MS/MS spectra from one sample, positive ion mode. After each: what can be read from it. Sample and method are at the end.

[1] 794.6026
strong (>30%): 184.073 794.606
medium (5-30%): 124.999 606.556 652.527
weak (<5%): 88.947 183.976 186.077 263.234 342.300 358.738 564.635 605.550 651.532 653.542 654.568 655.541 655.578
[M+H]+ of PC O-38:5, C46H84NO7P (rule-based lipid annotation). RT = 9.5 min.
Peak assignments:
  m/z 124.999 C2H6O4P+
  m/z 184.073 C5H15NO4P+
  m/z 606.556 C35H77NO4P+ (loss of C11H8O3)
  m/z 652.527 C35H75NO7P+ (loss of C11H10)
  m/z 655.578 C40H80O4P+ (loss of C6H5NO3)
  m/z 794.606 C46H85NO7P+ (precursor)

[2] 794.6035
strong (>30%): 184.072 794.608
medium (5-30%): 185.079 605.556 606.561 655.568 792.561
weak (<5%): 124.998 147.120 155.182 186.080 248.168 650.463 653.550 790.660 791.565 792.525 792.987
Level 3: PC O-38:5 | C46H84NO7P | [M+H]+. Only the total of carbons and double bonds is known. RT = 9.5 min.
Peak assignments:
  m/z 184.072 C5H15NO4P+
  m/z 185.079 C9H13O4+
  m/z 606.561 C42H72NO+ (loss of C4H13O6P)
  m/z 794.608 C46H85NO7P+ (precursor)

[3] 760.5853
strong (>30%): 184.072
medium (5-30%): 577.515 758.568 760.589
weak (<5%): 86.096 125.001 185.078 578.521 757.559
PC 34:1, C42H82NO8P, [M+H]+; phosphatidylcholine by its class-specific fragments. RT = 9.5 min.
Peak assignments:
  m/z 184.072 C5H15NO4P+
  m/z 577.515 C37H69O4+ (loss of C5H14NO4P)
  m/z 760.589 C42H83NO8P+ (precursor)

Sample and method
Source: Mus musculus
MS platform: Bruker impact HD (Q-TOF)
Preparation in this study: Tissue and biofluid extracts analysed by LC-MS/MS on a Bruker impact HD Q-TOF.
This injection: time: embryonic day 17.5
Dataset: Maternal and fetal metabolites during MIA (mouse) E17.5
